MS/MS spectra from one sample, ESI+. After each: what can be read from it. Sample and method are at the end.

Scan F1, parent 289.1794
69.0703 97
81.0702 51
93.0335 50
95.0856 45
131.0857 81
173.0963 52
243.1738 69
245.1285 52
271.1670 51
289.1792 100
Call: Composition C18H25O3+; not identified further. Elutes at 191 s.
Fragment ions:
  289.1792 C18H25O3+ precursor
  243.1738 C17H23O+ (CH2O2 lost)
  173.0963 C12H13O+
  131.0857 C10H11+
  95.0856 C7H11+
  93.0335 C6H5O+
  81.0702 C6H9+
  69.0703 C5H9+
Structure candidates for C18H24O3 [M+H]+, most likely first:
  CCC=CCC1C(=O)C=CC1CC#CCCCCC(=O)O 23%
  CCC1OC(=O)CCCCC=CCC#CC2C1CC1OC12 9%
  not listed 68%

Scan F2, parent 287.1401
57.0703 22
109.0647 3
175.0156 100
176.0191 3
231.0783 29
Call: Ion C14H24O4P+, likely [M+H]+ of C14H23O4P; structure open. Elutes at 189 s.
Fragment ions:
  231.0783 C10H16O4P+ (C4H8 lost)
  175.0156 C6H8O4P+
  57.0703 C4H9+
Structure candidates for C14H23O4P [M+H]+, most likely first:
  (2,4-ditert-butylphenyl) dihydrogen phosphate, CC(C)(C)c1ccc(OP(=O)(O)O)c(C(C)(C)C)c1 30%
  (3,5-ditert-butylphenyl) dihydrogen phosphate, CC(C)(C)c1cc(OP(=O)(O)O)cc(C(C)(C)C)c1 20%
  not listed 50%

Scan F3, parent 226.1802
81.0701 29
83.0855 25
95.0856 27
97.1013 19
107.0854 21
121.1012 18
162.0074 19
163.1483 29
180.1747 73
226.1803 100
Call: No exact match. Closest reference: FA 13:1;O2 ([M+H-H2O]+ 227.1642), shifted by -0.9840 (+HN -O). That gives C13H24NO2+. Treat the relationship as a lead only. Elutes at 182 s.
Fragment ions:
  226.1803 C13H24NO2+ precursor
  180.1747 C12H22N+ (CH2O2 lost)
  163.1483 C12H19+ (CH5NO2 lost)
  121.1012 C9H13+
  107.0854 C8H11+
  97.1013 C7H13+
  95.0856 C7H11+
  83.0855 C6H11+
  81.0701 C6H9+

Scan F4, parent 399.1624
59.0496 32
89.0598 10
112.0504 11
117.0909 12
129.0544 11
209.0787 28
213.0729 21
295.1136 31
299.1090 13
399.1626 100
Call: Ion C17H28NaO9+, likely [M+Na]+ of C17H28O9; structure open. Class: Carboxylic acids and derivatives. Elutes at 186 s.
Fragment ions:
  399.1626 C17H28NaO9+ precursor
  299.1090 C12H20NaO7+
  295.1136 C13H20NaO6+
  213.0729 C8H14NaO5+
  209.0787 C9H14NaO4+
  129.0544 C6H9O3+
  117.0909 C6H13O2+
  89.0598 C4H9O2+
  59.0496 C3H7O+
Structure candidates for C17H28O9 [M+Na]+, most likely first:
  COC(=O)CC(C)OC(=O)CC(C)OC(=O)CC(C)OC(=O)CC(C)O (in silico) 16%
  COC(C)CC(=O)OC(C)CC(=O)OC(C)CC(=O)OC(C)CC(=O)O (in silico) 3%
  not listed 81%

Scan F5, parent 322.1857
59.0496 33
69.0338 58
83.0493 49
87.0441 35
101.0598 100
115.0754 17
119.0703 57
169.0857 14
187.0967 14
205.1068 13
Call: Ion C14H28NO7+, likely [M+NH4]+ of C14H24O7; structure open. Elutes at 178 s.
Fragment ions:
  205.1068 C9H17O5+
  187.0967 C9H15O4+
  169.0857 C9H13O3+
  119.0703 C5H11O3+
  115.0754 C6H11O2+
  101.0598 C5H9O2+
  87.0441 C4H7O2+
  83.0493 C5H7O+
  69.0338 C4H5O+
  59.0496 C3H7O+
Structure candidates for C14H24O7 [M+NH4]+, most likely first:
  COC(=O)CC(C)OC(=O)CC(C)OC(=O)CC(C)OC 14%
  CCC(CC(=O)OC(C)CC(=O)OC)OC(=O)CC(C)O (in silico) 3%
  not listed 83%

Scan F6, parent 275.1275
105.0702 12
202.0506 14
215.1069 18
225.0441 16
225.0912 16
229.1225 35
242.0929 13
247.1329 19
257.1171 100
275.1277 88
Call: Ion C16H19O4+, likely [M+H]+ of C16H18O4; structure open. Elutes at 179 s.
Fragment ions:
  275.1277 C16H19O4+ precursor
  257.1171 C16H17O3+ (H2O lost)
  247.1329 C15H19O3+ (CO lost)
  242.0929 C15H14O3+•
  229.1225 C15H17O2+ (CH2O2 lost)
  225.0912 C15H13O2+ (CH6O2 lost)
  215.1069 C14H15O2+ (C2H4O2 lost)
  105.0702 C8H9+
Structure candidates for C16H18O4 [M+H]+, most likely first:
  COc1c2c(c(C)c3c(C)coc13)C(C)C1OC1C2O 8%
  COc1cc2c(c(OC)c1)C1(CC2)C(=O)CCCC1=O 5%
  not listed 87%

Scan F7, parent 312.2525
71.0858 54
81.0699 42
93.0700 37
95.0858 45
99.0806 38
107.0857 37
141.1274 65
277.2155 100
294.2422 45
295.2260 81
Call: Composition C18H34NO3+; not identified further. Elutes at 181 s.
Fragment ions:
  295.2260 C18H31O3+ (NH3 lost)
  294.2422 C18H32NO2+ (H2O lost)
  277.2155 C18H29O2+ (H2O + NH3 lost)
  141.1274 C9H17O+
  107.0857 C8H11+
  99.0806 C6H11O+
  95.0858 C7H11+
  93.0700 C7H9+
  81.0699 C6H9+
  71.0858 C5H11+

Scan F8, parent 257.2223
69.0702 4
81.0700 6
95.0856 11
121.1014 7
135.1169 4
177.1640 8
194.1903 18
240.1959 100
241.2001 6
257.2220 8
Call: Ion C14H29N2O2+, likely [M+H]+ of C14H28N2O2; structure open. Elutes at 174 s.
Fragment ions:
  257.2220 C14H29N2O2+ precursor
  240.1959 C14H26NO2+ (NH3 lost)
  194.1903 C13H24N+ (CH5NO2 lost)
  177.1640 C13H21+ (CH8N2O2 lost)
  135.1169 C10H15+
  121.1014 C9H13+
  95.0856 C7H11+
  81.0700 C6H9+
  69.0702 C5H9+
Structure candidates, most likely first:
  tetradecanediamide, NC(=O)CCCCCCCCCCCCC(N)=O as [M+H]+ 44%
  13-cyanotridecanoic acid, N#CCCCCCCCCCCCCC(=O)O as [M+NH4]+ 7%
  not listed 49%

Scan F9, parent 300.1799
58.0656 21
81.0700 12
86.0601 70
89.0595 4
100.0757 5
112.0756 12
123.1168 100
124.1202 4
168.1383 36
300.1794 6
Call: Composition C15H26NO5+; not identified further. Elutes at 179 s.
Fragment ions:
  300.1794 C15H26NO5+ precursor
  168.1383 C10H18NO+
  123.1168 C9H15+
  112.0756 C6H10NO+
  100.0757 C5H10NO+
  86.0601 C4H8NO+
  81.0700 C6H9+
  58.0656 C3H8N+

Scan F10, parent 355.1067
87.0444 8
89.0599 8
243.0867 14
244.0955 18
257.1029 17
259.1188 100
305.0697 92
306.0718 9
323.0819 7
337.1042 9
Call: Ion C14H19N4O5S+, likely [M+H]+ of C14H18N4O5S; structure open. Elutes at 176 s.
Fragment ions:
  323.0819 C13H15N4O4S+ (CH4O lost)
  305.0697 C13H13N4O3S+ (CH6O2 lost)
  259.1188 C13H15N4O2+ (CH4O3S lost)
  257.1029 C13H13N4O2+ (CH6O3S lost)
  244.0955 C12H12N4O2+•
  243.0867 C12H11N4O2+
  89.0599 C4H9O2+
  87.0444 C4H7O2+

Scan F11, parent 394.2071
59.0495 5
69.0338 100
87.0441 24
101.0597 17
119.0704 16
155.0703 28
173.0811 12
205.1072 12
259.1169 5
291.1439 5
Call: Ion C17H32NO9+, likely [M+NH4]+ of C17H28O9; structure open. Class: Carboxylic acids and derivatives. Elutes at 186 s.
Fragment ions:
  291.1439 C13H23O7+
  259.1169 C12H19O6+
  205.1072 C9H17O5+
  173.0811 C8H13O4+
  155.0703 C8H11O3+
  119.0704 C5H11O3+
  101.0597 C5H9O2+
  87.0441 C4H7O2+
  69.0338 C4H5O+
  59.0495 C3H7O+
Structure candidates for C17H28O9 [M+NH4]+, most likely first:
  COC(=O)CC(C)OC(=O)CC(C)OC(=O)CC(C)OC(=O)CC(C)O (in silico) 18%
  not listed 82%

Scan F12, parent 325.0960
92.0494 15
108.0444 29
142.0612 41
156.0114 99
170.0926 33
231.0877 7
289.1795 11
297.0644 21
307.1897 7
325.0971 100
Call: Ion C13H17N4O4S+, likely [M+H]+ of C13H16N4O4S; structure open. Elutes at 175 s.
Fragment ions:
  325.0971 C13H17N4O4S+ precursor
  297.0644 C11H13N4O4S+ (C2H4 lost)
  231.0877 C11H11N4O2+ (C2H6O2S lost)
  170.0926 C7H12N3O2+
  156.0114 C6H6NO2S+
  142.0612 C5H8N3O2+
  108.0444 C6H6NO+
  92.0494 C6H6N+
Structure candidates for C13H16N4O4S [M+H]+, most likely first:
  CCOc1nc(NS(=O)(=O)c2ccc(N)cc2)cc(OC)n1 (in silico) 9%
  CCOc1cc(NS(=O)(=O)c2ccc(N)cc2)nc(OC)n1 (in silico) 5%
  CCOc1cc(OC)nc(NS(=O)(=O)c2ccc(N)cc2)n1 (in silico) 3%
  not listed 83%

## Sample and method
Source given for the study: environmental samples
MS platform: Q Exactive
Preparation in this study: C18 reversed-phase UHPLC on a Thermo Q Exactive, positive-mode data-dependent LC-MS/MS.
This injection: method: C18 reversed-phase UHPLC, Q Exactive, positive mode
Title: EMP 500 Metabolomics
